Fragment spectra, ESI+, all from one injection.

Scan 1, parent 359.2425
79.055, 6% C6H7+; 81.070, 8% C6H9+; 83.086, 22% C6H11+; 85.065, 4% C5H9O+; 93.070, 9% C7H9+; 95.086, 4% C7H11+; 97.102, 60% C7H13+; 107.086, 29% C8H11+; 109.102, 5% C8H13+; 111.081, 9% C7H11O+; 121.101, 4% C9H13+; 125.096, 100% C8H13O+; 135.080, 25% C9H11O+; 139.112, 7% C9H15O+; 143.106, 12% C8H15O2+; 153.091, 33% C9H13O2+; 157.086, 4% C8H13O3+; 171.102, 13% C9H15O3+ (C10H20O3 lost); 171.138, 15% C10H19O2+ (C9H16O4 lost); 189.112, 47% C9H17O4+ (C10H18O2 lost); 203.128, 24% C10H19O4+ (C9H16O2 lost); 217.143, 92% C11H21O4+ (C8H14O2 lost)
Call: Likely formula C19H34O6 ([M+H]+, ion C19H35O6+). Likely class: Fatty Acyls. Elutes at 10.1 min.
Candidates for C19H34O6 [M+H]+, with the chance of each: CCOC(=O)CCCCCCCC(=O)OCCCCCCCC(=O)O (in silico) (0.15) | CCOC(=O)CCCCCCCOC(=O)CCCCCCCC(=O)O (in silico) (0.04) | other (0.81)

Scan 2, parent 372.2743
81.070, 13% C6H9+; 93.070, 12% C7H9+; 95.086, 13% C7H11+; 107.086, 10% C8H11+; 109.102, 9% C8H13+; 121.101, 27% C9H13+; 131.086, 10% C10H11+; 133.101, 12% C10H13+; 135.117, 21% C10H15+; 145.101, 9% C11H13+; 147.117, 9% C11H15+; 175.112, 12% C12H15O+ (C8H23NO4 lost); 227.179, 12% C17H23+ (C3H15NO5 lost); 237.164, 8%; 245.190, 13% C17H25O+ (C3H13NO4 lost); 255.174, 25% C18H23O+ (C2H15NO4 lost); 263.200, 38% C17H27O2+ (C3H11NO3 lost); 273.185, 80% C18H25O2+ (C2H13NO3 lost); 291.195, 100% C18H27O3+ (C2H11NO2 lost); 309.206, 32% C18H29O4+ (C2H9NO lost); 319.227, 12% C20H31O3+ (2 H2O + NH3 lost); 337.237, 15% C20H33O4+ (H2O + NH3 lost)
Call: Composition C20H38NO5+; not identified further. Elutes at 10.2 min.

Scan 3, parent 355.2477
81.071, 26% C6H9+; 93.070, 22% C7H9+; 95.086, 27% C7H11+; 107.086, 17% C8H11+; 109.102, 28% C8H13+; 119.086, 11% C9H11+; 121.101, 45% C9H13+; 131.086, 12% C10H11+; 133.101, 17% C10H13+; 135.117, 28% C10H15+; 142.939, 11%; 145.101, 12% C11H13+; 147.117, 16% C11H15+; 149.133, 13% C11H17+; 175.112, 13% C12H15O+ (C8H20O4 lost); 227.179, 14%; 245.190, 16% C17H25O+ (C3H10O4 lost); 255.174, 28% C18H23O+ (C2H12O4 lost); 263.200, 41% C17H27O2+ (C3H8O3 lost); 273.185, 81% C18H25O2+ (C2H10O3 lost); 291.195, 100% C18H27O3+ (C2H8O2 lost); 309.207, 18% C18H29O4+ (C2H6O lost)
Call: Likely formula C20H34O5 ([M+H]+, ion C20H35O5+). Elutes at 10.2 min.

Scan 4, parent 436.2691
83.086, 6% C6H11+; 95.086, 5% C7H11+; 101.060, 40% C5H9O2+; 107.086, 5% C8H11+; 109.101, 35% C8H13+; 113.096, 6% C7H13O+; 125.096, 9% C8H13O+; 127.112, 100% C8H15O+; 137.096, 5% C9H13O+; 243.159, 31% C13H23O4+ (C11H15NO2 lost)
Call: Composition C24H38NO6+; not identified further. Elutes at 10.2 min.

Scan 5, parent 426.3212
81.070, 6% C6H9+; 95.086, 9% C7H11+; 107.086, 4% C8H11+; 109.102, 13% C8H13+; 137.096, 5% C9H13O+; 154.123, 70% C9H16NO+; 168.138, 4% C10H18NO+; 180.174, 6% C12H22N+; 186.148, 6% C10H20NO2+; 200.165, 100% C11H22NO2+; 226.181, 10% C13H24NO2+; 317.247, 5%; 362.270, 20% C22H36NO3+ (C2H8O2 lost); 408.311, 28% C24H42NO4+ (H2O lost)
Call: Likely formula C24H43NO5 ([M+H]+, ion C24H44NO5+). Elutes at 10.2 min.

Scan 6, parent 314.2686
81.070, 6% C6H9+; 95.086, 11% C7H11+; 100.076, 7%; 109.101, 42% C8H13+; 111.081, 6% C7H11O+; 111.117, 6% C8H15+; 121.101, 10% C9H13+ (C9H23NO3 lost); 123.117, 10% C9H15+ (C9H21NO3 lost); 135.117, 6% C10H15+ (C8H21NO3 lost); 137.096, 16% C9H13O+ (C9H23NO2 lost); 137.132, 7% C10H17+ (C8H19NO3 lost); 139.112, 10% C9H15O+ (C9H21NO2 lost); 149.132, 19% C11H17+ (C7H19NO3 lost); 151.148, 7% C11H19+ (C7H17NO3 lost); 165.164, 7% C12H21+ (C6H15NO3 lost); 203.179, 7% C15H23+ (C3H13NO3 lost); 233.226, 13% C17H29+ (CH7NO3 lost); 243.211, 9% C18H27+ (H9NO3 lost); 261.221, 15% C18H29O+ (2 H2O + NH3 lost); 279.232, 100% C18H31O2+ (H2O + NH3 lost); 296.295, 46%; 297.242, 36% C18H33O3+ (NH3 lost)
Call: Likely formula C18H32O3 ([M+NH4]+, ion C18H36NO3+). Elutes at 10.2 min.

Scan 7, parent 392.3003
81.071, 12% C6H9+; 83.086, 19% C6H11+; 95.086, 12% C7H11+; 97.102, 59% C7H13+; 107.086, 11% C8H11+; 109.102, 33% C8H13+; 113.060, 19% C6H9O2+; 125.096, 100% C8H13O+; 127.076, 34% C7H11O2+; 137.096, 37% C9H13O+; 143.107, 21% C8H15O2+; 155.107, 28% C9H15O2+; 163.148, 13% C12H19+; 171.138, 76% C10H19O2+; 173.117, 73% C9H17O3+; 181.159, 13% C12H21O+; 199.169, 12% C12H23O2+ (C8H19NO4 lost); 201.149, 40% C11H21O3+ (C9H21NO3 lost); 236.991, 34%; 293.211, 12% C18H29O3+ (C2H13NO3 lost); 311.222, 24% C18H31O4+ (C2H11NO2 lost); 375.096, 29%
Call: Composition C20H42NO6+; not identified further. Elutes at 10.3 min.

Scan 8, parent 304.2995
80.050, 2% C5H6N+; 91.055, 35% C7H7+; 212.237, 20% C14H30N+ (C7H8 lost); 304.300, 100% C21H38N+ precursor
Call: Composition C21H38N+; not identified further. Likely class: Benzene and substituted derivatives. Elutes at 10.3 min.

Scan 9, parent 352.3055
85.102, 16% C6H13+; 89.060, 90%; 107.071, 10% C4H11O3+; 133.086, 49%; 151.096, 9% C6H15O4+; 177.112, 10%; 195.123, 100% C8H19O5+ (C10H23N lost); 335.279, 19% C18H39O5+ (NH3 lost)
Call: Likely formula C18H38O5 ([M+NH4]+, ion C18H42NO5+). Likely class: Organooxygen compounds. Elutes at 10.3 min.
Candidates for C18H38O5 [M+NH4]+, with the chance of each: 2-[2-[2-(2-decoxyethoxy)ethoxy]ethoxy]ethanol, CCCCCCCCCCOCCOCCOCCOCCO (0.37) | 2-[2-[2-[2-(8-methylnonoxy)ethoxy]ethoxy]ethoxy]ethanol, CC(C)CCCCCCCOCCOCCOCCOCCO (0.05) | other (0.58)

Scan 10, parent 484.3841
81.071, 8% C6H9+; 83.086, 10% C6H11+; 85.102, 24% C6H13+; 89.060, 100% C4H9O2+; 95.086, 9% C7H11+; 99.044, 6% C5H7O2+; 101.060, 9% C5H9O2+; 105.070, 6% C8H9+; 107.086, 8% C8H11+; 109.101, 14% C8H13+; 111.081, 7% C7H11O+; 119.086, 6% C9H11+; 121.101, 9% C9H13+; 123.081, 6% C8H11O+; 133.086, 60% C6H13O3+; 149.023, 10%; 172.134, 7% C9H18NO2+; 173.132, 9% C13H17+; 177.112, 21% C8H17O4+; 229.216, 8% C14H29O2+; 327.202, 13% C14H31O8+ (C10H23N lost); 467.358, 19% C24H51O8+ (NH3 lost)
Call: Likely formula C24H50O8 ([M+NH4]+, ion C24H54NO8+). Likely class: Organooxygen compounds. Elutes at 10.3 min.
Candidates for C24H50O8 [M+NH4]+, with the chance of each: CCCCCCCCCCOCCOCCOCCOCCOCCOCCOCCO (0.50) | other (0.50)

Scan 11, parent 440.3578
81.070, 5% C6H9+; 83.086, 5% C6H11+; 85.102, 23% C6H13+; 89.060, 100% C4H9O2+; 95.086, 5% C7H11+; 129.127, 4% C8H17O+; 133.086, 55% C6H13O3+; 149.023, 20%; 167.034, 6%; 177.112, 18% C8H17O4+; 229.216, 9% C14H29O2+; 283.175, 21% C12H27O7+ (C10H23N lost); 327.232, 6%; 345.243, 10%; 358.149, 5%; 423.331, 25% C22H47O7+ (NH3 lost)
Call: Likely formula C22H46O7 ([M+NH4]+, ion C22H50NO7+). Likely class: Organooxygen compounds. Elutes at 10.3 min.
Candidates for C22H46O7 [M+NH4]+, with the chance of each: CCCCCCCCCCOCCOCCOCCOCCOCCOCCO (0.45) | CC(C)CCCCCCCOCCOCCOCCOCCOCCOCCO (0.06) | other (0.49)

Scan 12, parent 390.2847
81.071, 11% C6H9+; 83.086, 18% C6H11+; 95.086, 12% C7H11+; 97.102, 53% C7H13+; 107.086, 29% C8H11+; 109.102, 12% C8H13+; 111.081, 16% C7H11O+; 111.117, 17% C8H15+; 120.056, 18%; 125.096, 86% C8H13O+; 135.081, 23% C9H11O+; 139.112, 27% C9H15O+; 143.070, 16% C7H11O3+; 153.091, 39% C9H13O2+; 157.122, 13% C9H17O2+; 171.102, 20% C9H15O3+; 175.097, 15% C8H15O4+; 189.112, 56% C9H17O4+; 203.128, 54% C10H19O4+ (C10H21NO2 lost); 217.143, 100% C11H21O4+ (C9H19NO2 lost); 231.160, 12% C12H23O4+ (C8H17NO2 lost); 373.258, 25%
Call: Composition C20H40NO6+; not identified further. Elutes at 10.4 min.

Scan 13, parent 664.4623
87.045, 20% C4H7O2+; 89.060, 100% C4H9O2+; 121.065, 22% C8H9O+; 131.070, 11% C6H11O3+; 133.086, 80% C6H13O3+; 147.080, 18% C10H11O+; 149.096, 6% C10H13O+; 165.091, 19% C10H13O2+; 175.097, 6% C8H15O4+; 177.112, 27% C8H17O4+; 191.107, 4% C12H15O2+; 209.118, 7% C12H17O3+; 221.139, 5% C10H21O5+; 233.190, 30%; 259.206, 5%; 277.216, 49% C18H29O2+; 283.175, 4%; 321.244, 10% C20H33O3+; 415.233, 4%; 535.314, 10%; 647.435, 23%; 664.466, 20% C34H66NO11+ precursor
Call: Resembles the [M+NH4]+ spectrum of Nonoxynol-9 (CCCCCCCCCc1ccc(OCCOCCOCCOCCOCCOCCOCCOCCOCCO)cc1, m/z 634.4525); the precursor differs by +CH2O. Formula C34H62O11, [M+NH4]+. The formula is firmer than the structure. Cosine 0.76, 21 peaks. Elutes at 10.4 min.

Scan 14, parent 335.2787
85.102, 22% C6H13+; 89.060, 100%; 107.071, 6% C4H11O3+; 133.086, 35%; 151.097, 6% C6H15O4+ (C12H24O lost); 177.112, 7%; 195.123, 27% C8H19O5+ (C10H20 lost); 335.281, 6% C18H39O5+ precursor
Call: Likely formula C18H38O5 ([M+H]+, ion C18H39O5+). Likely class: Organooxygen compounds. Elutes at 10.4 min.
Candidates for C18H38O5 [M+H]+, with the chance of each: 2-[2-[2-(2-decoxyethoxy)ethoxy]ethoxy]ethanol, CCCCCCCCCCOCCOCCOCCOCCO (0.30) | 2-[2-[2-[2-(3-methylnonoxy)ethoxy]ethoxy]ethoxy]ethanol, CCCCCCC(C)CCOCCOCCOCCOCCO (0.07) | 2-[2-[2-[2-(8-methylnonoxy)ethoxy]ethoxy]ethoxy]ethanol, CC(C)CCCCCCCOCCOCCOCCOCCO (0.06) | 2-[2-[2-[2-(7-methylnonoxy)ethoxy]ethoxy]ethoxy]ethanol, CCC(C)CCCCCCOCCOCCOCCOCCO (0.03) | other (0.54)

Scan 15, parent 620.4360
87.045, 17% C4H7O2+; 89.060, 100% C4H9O2+; 121.065, 26% C8H9O+; 131.071, 7% C6H11O3+; 133.086, 79% C6H13O3+; 147.081, 16% C10H11O+; 149.096, 6% C10H13O+; 165.091, 21% C10H13O2+; 175.097, 6% C8H15O4+; 177.112, 25% C8H17O4+; 191.107, 5% C12H15O2+; 209.117, 8% C12H17O3+; 217.122, 6%; 221.139, 4% C10H21O5+; 233.190, 33% C16H25O+; 259.207, 5% C18H27O+; 277.216, 54% C18H29O2+; 303.233, 4%; 321.241, 11%; 491.285, 10% C24H43O10+ (C8H19N lost); 603.411, 30% C32H59O10+ (NH3 lost); 620.441, 19% C32H62NO10+ precursor
Call: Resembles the [M+NH4]+ spectrum of Nonoxynol-9 (CCCCCCCCCc1ccc(OCCOCCOCCOCCOCCOCCOCCOCCOCCO)cc1, m/z 634.4525); the precursor differs by -CH2. Formula C32H58O10, [M+NH4]+. Suggests one CH2 fewer (demethylated form or lower homolog). The link is tentative. Elutes at 10.4 min.

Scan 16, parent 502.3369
87.045, 54% C4H7O2+; 89.060, 28% C4H9O2+; 103.039, 100% C4H7O3+; 121.065, 41% C8H9O+; 131.070, 41% C6H11O3+; 133.086, 27% C6H13O3+; 135.080, 22% C9H11O+; 147.065, 11% C6H11O4+; 147.080, 9% C10H11O+; 165.091, 35% C10H13O2+; 175.096, 12% C8H15O4+; 179.107, 16% C11H15O2+; 209.117, 14% C12H17O3+; 210.185, 19% C13H24NO+; 221.117, 13% C13H17O3+; 233.190, 20% C16H25O+; 241.143, 34% C13H21O4+; 277.216, 28% C18H29O2+; 309.168, 9%; 359.207, 8% C18H31O7+ (C8H17NO lost); 373.186, 57% C18H29O8+ (C8H19N lost); 425.374, 7%
Call: Composition C26H48NO8+; not identified further. Elutes at 10.4 min.

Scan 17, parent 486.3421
81.071, 6% C6H9+; 83.086, 5% C6H11+; 95.086, 6% C7H11+; 97.102, 17% C7H13+; 107.086, 12% C8H11+; 109.102, 4% C8H13+; 111.081, 4% C7H11O+; 125.096, 32% C8H13O+; 127.112, 4% C8H15O+; 135.080, 8% C9H11O+; 153.091, 7% C9H13O2+; 157.122, 5% C9H17O2+; 171.102, 6% C9H15O3+; 189.112, 21% C9H17O4+; 203.128, 22% C10H19O4+; 210.185, 17% C13H24NO+; 227.128, 17% C12H19O4+; 228.197, 6% C13H26NO2+; 259.154, 100% C13H23O5+; 469.315, 5%
Call: Composition C26H48NO7+; not identified further. Elutes at 10.4 min.

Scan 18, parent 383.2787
89.060, 69%; 93.070, 12% C7H9+; 121.065, 98% C8H9O+; 133.086, 35%; 147.080, 9% C10H11O+; 165.091, 63% C10H13O2+; 177.112, 8%; 183.101, 6% C10H15O3+; 209.117, 18% C12H17O3+ (C10H22O2 lost); 227.128, 4% C12H19O4+ (C10H20O lost); 233.190, 9% C16H25O+ (C6H14O4 lost); 271.154, 100% C14H23O5+ (C8H16 lost); 277.216, 8% C18H29O2+ (C4H10O3 lost)
Call: Composition C22H39O5+; not identified further. Likely class: Benzene and substituted derivatives. Elutes at 10.4 min.

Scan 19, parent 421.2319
141.089, 2% C6H14NaO2+; 146.982, 25% C2H5NaO4P+; 203.044, 5% C6H13NaO4P+; 221.055, 10% C6H15NaO5P+; 321.143, 29% C12H27NaO6P+ (C6H12O lost); 421.232, 100% C18H39NaO7P+ precursor
Call: Likely formula C18H39O7P ([M+Na]+, ion C18H39NaO7P+). Likely class: Organic phosphoric acids and derivatives. Elutes at 10.4 min.
Candidates for C18H39O7P [M+Na]+, with the chance of each: Tri(butoxyethyl)phosphate, CCCCOCCOP(=O)(OCCOCCCC)OCCOCCCC (0.17) | other (0.83)

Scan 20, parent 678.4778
87.045, 74% C4H7O2+; 89.060, 97% C4H9O2+; 103.076, 8% C5H11O2+; 121.065, 45% C8H9O+; 131.070, 31% C6H11O3+; 133.086, 69% C6H13O3+; 135.080, 9% C9H11O+; 147.080, 36% C10H11O+; 147.101, 8%; 149.096, 17% C10H13O+; 163.112, 8% C11H15O+; 165.091, 26% C10H13O2+; 175.097, 19% C8H15O4+; 177.112, 19% C8H17O4+; 191.107, 10% C12H15O2+; 209.117, 9% C12H17O3+; 233.190, 85% C16H25O+; 259.206, 11% C18H27O+; 277.216, 100% C18H29O2+; 321.242, 16% C20H33O3+; 661.452, 11% C35H65O11+ (NH3 lost); 678.479, 33% C35H68NO11+ precursor
Call: Likely formula C35H64O11 ([M+NH4]+, ion C35H68NO11+). Elutes at 10.5 min.
Candidates for C35H64O11 [M+NH4]+, with the chance of each: CCCCCCCCc1ccc(OCCOCCOCCOCCOCCOCCOCCOCCOCCOCCOC)cc1 (0.08) | CCCCCCCCCc1ccc(OCCOCCOCCOCCOCCOCCOCCOCCOCCOCCO)cc1 (0.06) | COCCOCCOCCOCCOCCOCCOCCOCCOCCOCCOc1ccc(C(C)(C)CC(C)(C)C)cc1 (in silico) (0.03) | other (0.83)

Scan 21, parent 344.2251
81.071, 19% C6H9+; 83.086, 8% C6H11+; 85.102, 6% C6H13+; 89.060, 10%; 95.086, 21% C7H11+; 97.102, 6% C7H13+; 99.081, 8% C6H11O+; 107.086, 7% C8H11+; 109.102, 22% C8H13+; 121.101, 8% C9H13+; 123.117, 8% C9H15+; 133.102, 7% C10H13+; 135.117, 11% C10H15+; 137.133, 6% C10H17+; 149.133, 6% C11H17+ (C7H17NO3S lost); 161.133, 8% C12H17+ (C6H17NO3S lost); 231.212, 10% C17H27+ (CH7NO3S lost); 277.216, 25% C18H29O2+ (H5NOS lost); 288.288, 9%; 295.226, 100% C18H31O3+ (H3NS lost); 309.241, 13%; 327.253, 7%
Call: Ion formula probably C18H34NO3S+. Elutes at 10.5 min.

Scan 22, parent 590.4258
87.045, 60% C4H7O2+; 89.060, 70%; 121.065, 47% C8H9O+; 131.070, 30% C6H11O3+; 133.086, 50%; 135.080, 9% C9H11O+; 147.080, 32% C10H11O+; 149.096, 15% C10H13O+; 163.112, 9% C11H15O+; 165.091, 26% C10H13O2+; 175.097, 21% C8H15O4+; 177.112, 13%; 191.107, 10% C12H15O2+; 209.117, 10% C12H17O3+; 211.133, 10% C12H19O3+; 233.190, 88% C16H25O+; 259.206, 12% C18H27O+; 277.216, 100% C18H29O2+; 321.242, 26% C20H33O3+; 443.264, 10%; 573.400, 19% C31H57O9+ (NH3 lost); 590.426, 23% C31H60NO9+ precursor
Call: Likely formula C31H56O9 ([M+NH4]+, ion C31H60NO9+). Elutes at 10.5 min.

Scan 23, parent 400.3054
81.070, 15% C6H9+; 89.060, 37%; 93.070, 14% C7H9+; 95.086, 16% C7H11+; 107.086, 11% C8H11+; 121.065, 54% C8H9O+; 121.101, 13% C9H13+; 133.086, 17%; 135.117, 12% C10H15+; 157.122, 69% C9H17O2+; 165.091, 34% C10H13O2+; 226.180, 18% C13H24NO2+ (C9H18O3 lost); 270.206, 21% C15H28NO3+ (C7H14O2 lost); 271.154, 100% C14H23O5+ (C8H19N lost); 291.231, 13%; 301.216, 45% C20H29O2+ (C2H13NO3 lost); 311.294, 12%; 319.227, 35% C20H31O3+ (C2H11NO2 lost); 337.238, 10% C20H33O4+ (C2H9NO lost); 347.258, 13%; 365.268, 21%; 383.278, 10%
Call: Composition C22H42NO5+; not identified further. Elutes at 10.5 min.

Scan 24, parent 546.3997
87.045, 43% C4H7O2+; 89.060, 51%; 121.065, 39% C8H9O+; 131.070, 22% C6H11O3+; 133.086, 36%; 147.080, 26% C10H11O+; 149.096, 11% C10H13O+; 163.112, 7% C11H15O+; 165.091, 28% C10H13O2+; 175.097, 12% C8H15O4+; 177.112, 9%; 209.117, 7% C12H17O3+; 233.190, 62% C16H25O+; 255.159, 7% C14H23O4+; 259.205, 7% C18H27O+; 277.216, 100% C18H29O2+; 313.201, 7% C17H29O5+; 321.242, 9%; 399.237, 12%; 511.363, 6% C29H51O7+ (H2O + NH3 lost); 529.373, 20% C29H53O8+ (NH3 lost); 546.400, 11% C29H56NO8+ precursor
Call: Likely formula C29H52O8 ([M+NH4]+, ion C29H56NO8+). Elutes at 10.5 min.

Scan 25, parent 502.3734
87.045, 31% C4H7O2+; 89.060, 50%; 121.065, 63% C8H9O+; 131.070, 21% C6H11O3+; 133.086, 37%; 135.080, 9% C9H11O+; 147.080, 29% C10H11O+; 149.096, 12% C10H13O+; 163.112, 11% C11H15O+; 165.091, 29% C10H13O2+; 175.097, 9% C8H15O4+; 191.106, 8% C12H15O2+; 209.117, 18% C12H17O3+; 211.133, 8% C12H19O3+; 233.190, 100% C16H25O+; 269.174, 17% C15H25O4+; 277.216, 74%; 315.180, 8% C16H27O6+ (C11H25NO lost); 321.242, 25%; 355.211, 22%; 373.222, 14% C19H33O7+ (C8H19N lost); 485.347, 31% C27H49O7+ (NH3 lost)
Call: Likely formula C27H48O7 ([M+NH4]+, ion C27H52NO7+). Likely class: Benzene and substituted derivatives. Elutes at 10.6 min.

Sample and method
Instrument: Q Exactive
Method: acidic mobile phase
Run type: blank
Data set: 2D-DOM I
Tags: DOM, Metabolomics, Non-targted Metabolomics
